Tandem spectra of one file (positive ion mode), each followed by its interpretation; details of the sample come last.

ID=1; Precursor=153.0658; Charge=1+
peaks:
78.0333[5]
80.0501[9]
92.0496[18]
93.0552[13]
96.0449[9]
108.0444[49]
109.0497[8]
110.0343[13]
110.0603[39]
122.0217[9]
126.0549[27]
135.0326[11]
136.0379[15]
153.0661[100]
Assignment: C7H8N2O2, seen as [M+H]+; assigned to N1-Methyl-2-pyridone-5-carboxamide, Cn1cc(C(N)=O)ccc1=O. Estimated probability 0.95. RT 0.4 min.
Ranked candidates for C7H8N2O2 [M+H]+: 0.95 N1-Methyl-2-pyridone-5-carboxamide, Cn1cc(C(N)=O)ccc1=O | 0.05 not listed
Peak assignments: 78.0333 = C5H4N+ (loss of C2H5NO2) | 80.0501 = C5H6N+ (loss of C2H3NO2) | 92.0496 = C6H6N+ (loss of CH3NO2) | 96.0449 = C5H6NO+ (loss of C2H3NO) | 108.0444 = C6H6NO+ (loss of CH3NO) | 110.0603 = C6H8NO+ (loss of HNCO) | 126.0549 = C6H8NO2+ (loss of HCN) | 153.0661 = precursor

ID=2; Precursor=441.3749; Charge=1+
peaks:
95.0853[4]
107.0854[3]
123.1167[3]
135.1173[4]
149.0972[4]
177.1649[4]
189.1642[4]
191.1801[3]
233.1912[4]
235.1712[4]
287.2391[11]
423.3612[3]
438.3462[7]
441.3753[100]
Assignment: Likely formula C30H48O2 ([M+H]+, ion C30H49O2+). Estimated probability 0.85. RT 8.9 min.
Peak assignments: 95.0853 = C7H11+ | 107.0854 = C8H11+ | 123.1167 = C9H15+ | 135.1173 = C10H15+ | 149.0972 = C10H13O+ | 177.1649 = C13H21+ | 189.1642 = C14H21+ | 191.1801 = C14H23+ | 233.1912 = C16H25O+ | 235.1712 = C15H23O2+ | 287.2391 = C20H31O+ | 423.3612 = C30H47O+ (loss of H2O) | 441.3753 = precursor

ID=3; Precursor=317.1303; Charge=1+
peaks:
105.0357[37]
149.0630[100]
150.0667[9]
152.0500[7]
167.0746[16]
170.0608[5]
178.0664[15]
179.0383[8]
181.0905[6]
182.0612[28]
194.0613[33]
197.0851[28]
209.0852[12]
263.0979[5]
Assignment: Best formula C17H17FN2O3 as [M+H]+; not identified further. RT 2.5 min.
Peak assignments: 105.0357 = C4H6FO2+ | 263.0979 = C17H12FN2+ (loss of 3 H2O)

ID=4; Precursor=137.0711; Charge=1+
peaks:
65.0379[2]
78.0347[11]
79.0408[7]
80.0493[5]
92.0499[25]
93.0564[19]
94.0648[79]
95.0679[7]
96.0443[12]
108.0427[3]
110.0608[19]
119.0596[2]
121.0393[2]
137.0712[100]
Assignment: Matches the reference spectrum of 1-Methylnicotinamide. Formula C7H9N2O, ion [M]+, structure C[n+]1cccc(C(N)=O)c1. RT 0.3 min.
Peak assignments: 65.0379 = C5H5+ (loss of C2H4N2O) | 78.0347 = C5H4N+ (loss of C2H5NO) | 80.0493 = C5H6N+ (loss of C2H3NO) | 92.0499 = C6H6N+ (loss of CH3NO) | 94.0648 = C6H8N+ (loss of HNCO) | 96.0443 = C5H6NO+ (loss of C2H3N) | 110.0608 = C6H8NO+ (loss of HCN) | 119.0596 = C7H7N2+ (loss of H2O) | 137.0712 = precursor

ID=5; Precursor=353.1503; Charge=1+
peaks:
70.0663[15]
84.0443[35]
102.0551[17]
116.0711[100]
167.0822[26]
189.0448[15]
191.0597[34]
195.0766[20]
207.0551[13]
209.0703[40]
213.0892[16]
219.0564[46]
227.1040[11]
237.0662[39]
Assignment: Level 4: C20H20N2O4 | [M+H]+. RT 0.7 min.
Peak assignments: 70.0663 = C4H8N+ | 84.0443 = C4H6NO+ | 102.0551 = C4H8NO2+ | 116.0711 = C5H10NO2+ | 167.0822 = C8H11N2O2+ | 191.0597 = C13H7N2+ | 195.0766 = C9H11N2O3+ | 207.0551 = C13H7N2O+ | 209.0703 = C13H9N2O+ | 213.0892 = C9H13N2O4+ | 227.1040 = C10H15N2O4+ | 237.0662 = C14H9N2O2+

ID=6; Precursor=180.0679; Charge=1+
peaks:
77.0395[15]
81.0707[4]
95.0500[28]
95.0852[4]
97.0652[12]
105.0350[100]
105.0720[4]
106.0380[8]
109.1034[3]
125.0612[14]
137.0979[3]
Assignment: Ion formula C9H10NO3+; adduct and structure open. Class: Benzene and substituted derivatives. Estimated probability 1.00. RT 1.6 min.
Peak assignments: 77.0395 = C6H5+ | 95.0500 = C6H7O+ (loss of C3H3NO2) | 97.0652 = C6H9O+ (loss of C3HNO2) | 105.0350 = C7H5O+ (loss of C2H5NO2) | 125.0612 = C7H9O2+ (loss of C2HNO)

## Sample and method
Organism or sample type: Homo sapiens
Acquired on: maXis
Preparation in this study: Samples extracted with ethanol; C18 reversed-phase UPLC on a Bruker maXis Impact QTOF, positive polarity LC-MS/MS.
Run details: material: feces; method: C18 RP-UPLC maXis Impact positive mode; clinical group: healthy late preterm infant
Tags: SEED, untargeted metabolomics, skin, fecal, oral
